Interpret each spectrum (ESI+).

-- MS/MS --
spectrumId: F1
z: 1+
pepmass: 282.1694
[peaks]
99.0441 <44> <C5H7O2+> | 107.0855 <44> <C8H11+> | 110.0603 <52> <C6H8NO+>
111.0679 <604> | 112.0758 <1000> <C6H10NO+> | 135.0806 <55> <C9H11O+>
153.0910 <50> <C9H13O2+> | 171.1015 <50> <C9H15O3+> | 264.1594 <96> <C15H22NO3+ loss of H2O>
282.1712 <110> <precursor>
Interpretation: Ion formula C15H24NO4+; adduct and structure open. Confidence 0.99. Observed at 3.6 min.

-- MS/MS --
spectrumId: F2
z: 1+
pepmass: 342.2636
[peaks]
58.0656 <1000> <C3H8N+> | 71.0495 <250> <C4H7O+> | 81.0702 <240> <C6H9+>
95.0857 <170> <C7H11+> | 115.0755 <221> <C6H11O2+> | 123.1171 <237> <C9H15+>
125.0966 <176> <C8H13O+> | 181.0499 <242> | 228.1597 <164> <C12H22NO3+>
342.2641 <967> <precursor>
Interpretation: Tentative composition C19H36NO4+. Confidence 0.89. Observed at 3.9 min.

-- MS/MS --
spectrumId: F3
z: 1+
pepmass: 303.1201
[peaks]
81.0701 <198> <C6H9+> | 105.0701 <67> <C8H9+> | 135.0808 <67> <C9H11O+>
137.1071 <67> | 145.1012 <108> <C11H13+> | 159.0807 <107> <C11H11O+>
180.1028 <113> | 187.0368 <151> <C9H8NaO3+> | 285.1859 <137>
303.1208 <1000> <precursor>
Interpretation: Ion formula C15H20NaO5+; adduct and structure open. Confidence 0.98. Observed at 3.9 min.
Possible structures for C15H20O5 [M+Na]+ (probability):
Phaseic acid, CC(C=CC1(O)C2(C)COC1(C)CC(=O)C2)=CC(=O)O 47%
CC(C=CC12OCC1(O)CC(=O)CC2(C)C)=CC(=O)O 6%
Coriolin, CC1(C)CC2C(O)C34OC3C(=O)C3(CO3)C4(C)C2C1O 4%
something else 43%

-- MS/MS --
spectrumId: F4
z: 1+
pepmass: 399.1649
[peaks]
81.0338 <45> <C5H5O+> | 89.0598 <189> <C4H9O2+> | 99.0443 <127> <C5H7O2+>
105.0336 <119> <C7H5O+> | 145.0499 <55> <C6H9O4+> | 149.0599 <1000> <C9H9O2+>
150.0633 <40> | 193.0858 <66> <C11H13O3+> | 197.0119 <171>
215.0227 <79>
Interpretation: C19H27O9+; most likely C19H26O9 as [M+H]+. No structure assigned. Class: Benzene and substituted derivatives. Confidence 0.95. Observed at 4.2 min.
Possible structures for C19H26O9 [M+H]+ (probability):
O=C(CCC(=O)OCCOCCOC(=O)c1ccccc1)OCCOCCO (in silico) 13%
O=C(O)CCC(=O)OCCOCCOCCOCCOC(=O)c1ccccc1 (in silico) 3%
something else 84%

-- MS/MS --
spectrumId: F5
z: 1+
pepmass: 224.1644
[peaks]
71.0494 <125> <C4H7O+> | 97.1012 <90> <C7H13+> | 105.0336 <354> <C7H5O+>
107.0854 <212> <C8H11+> | 125.0962 <435> <C8H13O+ loss of C5H9NO> | 134.0965 <1000> <C9H12N+ loss of C4H10O2>
143.1068 <577> <C8H15O2+ loss of C5H7N> | 146.0964 <92> <C10H12N+ loss of C3H10O2> | 188.1435 <153> <C13H18N+ loss of 2 H2O>
206.1542 <275> <C13H20NO+ loss of H2O>
Interpretation: Ion formula C13H22NO2+; adduct and structure open. Confidence 1.00. Observed at 4.3 min.

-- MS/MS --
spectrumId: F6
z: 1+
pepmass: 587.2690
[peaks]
69.0339 <1000> <C4H5O+> | 79.0545 <112> <C6H7+> | 81.0336 <171> <C5H5O+>
91.0544 <164> <C7H7+> | 93.0701 <101> <C7H9+> | 95.0491 <106> <C6H7O+>
107.0494 <148> <C7H7O+> | 145.1012 <134> <C11H13+> | 227.1435 <165> <C16H19O+>
287.1659 <94>
Interpretation: Ion formula C28H43O13+; adduct and structure open. Confidence 0.95. Observed at 4.3 min.

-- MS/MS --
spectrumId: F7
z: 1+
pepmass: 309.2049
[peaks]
59.0496 <293> | 81.0703 <345> <C6H9+> | 95.0853 <349> <C7H11+>
99.0442 <261> | 99.0808 <307> <C6H11O+> | 111.0807 <287> <C7H11O+>
125.0962 <250> <C8H13O+> | 165.0906 <252> <C10H13O2+> | 291.1951 <593> <C18H27O3+ loss of H2O>
309.2045 <1000> <precursor>
Interpretation: Level 3: related to FA 18:3;O, with +O -H2 (+13.9793 Da). Likely C18H28O4, observed as [M+H]+. The scaffold is a hypothesis. Observed at 4.5 min.

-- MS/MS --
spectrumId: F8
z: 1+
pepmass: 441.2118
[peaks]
81.0700 <217> <C6H9+> | 95.0491 <542> <C6H7O+> | 117.0699 <1000> <C9H9+>
121.0650 <181> <C8H9O+> | 131.0857 <237> <C10H11+> | 143.0857 <776> <C11H11+>
157.1016 <164> <C12H13+> | 159.1169 <228> <C12H15+> | 183.1171 <181> <C14H15+>
201.1276 <512> <C14H17O+>
Interpretation: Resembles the [M+H]+ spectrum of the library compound (C=CC1(C)CC(OC(=O)C(=C)C(O)CO)C(C(=C)C(=O)OC)C(O)C1C(=C)CO, m/z 411.2013); the precursor differs by +CH2O. Formula C22H32O9, [M+H]+. The formula is firmer than the structure. Observed at 4.7 min.

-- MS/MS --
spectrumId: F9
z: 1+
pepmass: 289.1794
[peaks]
67.0546 <305> <C5H7+> | 79.0545 <185> <C6H7+> | 81.0702 <205> <C6H9+>
93.0700 <363> <C7H9+> | 97.0651 <204> <C6H9O+> | 107.0856 <349> <C8H11+>
109.1013 <236> <C8H13+> | 135.0802 <265> <C9H11O+> | 163.0758 <856> <C10H11O2+>
289.1798 <1000> <precursor>
Interpretation: Ion formula C18H25O3+; adduct and structure open. Confidence 1.00. Observed at 5.1 min.

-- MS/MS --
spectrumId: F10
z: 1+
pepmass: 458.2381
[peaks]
59.0497 <269> <C3H7O+> | 89.0598 <382> <C4H9O2+> | 93.0701 <143> <C7H9+>
105.0335 <362> <C7H5O+> | 117.0911 <173> <C6H13O2+> | 149.0598 <1000> <C9H9O2+>
159.1171 <165> <C12H15+> | 163.0757 <518> <C10H11O2+> | 173.0811 <204> <C8H13O4+>
193.0860 <143> <C11H13O3+>
Interpretation: C22H36NO9+; most likely C22H32O9 as [M+NH4]+. No structure assigned. Class: Benzene and substituted derivatives. Confidence 0.91. Observed at 5.1 min.

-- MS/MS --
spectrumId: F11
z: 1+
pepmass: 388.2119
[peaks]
69.0702 <131> <C5H9+> | 81.0701 <137> <C6H9+> | 93.0698 <114> <C7H9+>
97.1014 <128> <C7H13+> | 107.0855 <137> <C8H11+> | 125.0962 <148> <C8H13O+>
216.0663 <118> <C12H10NO3+> | 286.1443 <119> <C17H20NO3+> | 342.2082 <127> <C21H28NO3+ loss of CH2O2>
388.2128 <1000> <precursor>
Interpretation: Precursor ion composition C22H30NO5+; no structure assigned. Observed at 5.1 min.

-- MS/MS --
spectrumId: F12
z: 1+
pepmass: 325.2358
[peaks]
67.0545 <255> <C5H7+> | 81.0702 <309> <C6H9+> | 83.0857 <217> <C6H11+>
93.0702 <268> <C7H9+> | 95.0854 <436> <C7H11+> | 99.0807 <271> <C6H11O+>
145.1014 <466> <C11H13+> | 147.1173 <1000> <C11H15+> | 307.2392 <255>
325.2370 <955> <precursor>
Interpretation: Ion formula C19H33O4+; adduct and structure open. Confidence 0.99. Observed at 5.5 min.

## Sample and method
Organism or sample type: Homo sapiens
MS platform: Q Exactive
Preparation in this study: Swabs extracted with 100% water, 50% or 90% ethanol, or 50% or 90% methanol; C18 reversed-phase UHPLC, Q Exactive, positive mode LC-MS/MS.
Extract: 50% methanol
Swab type: S2
Material: feces
Method: C18 RP-UHPLC Q Exactive positive
Study: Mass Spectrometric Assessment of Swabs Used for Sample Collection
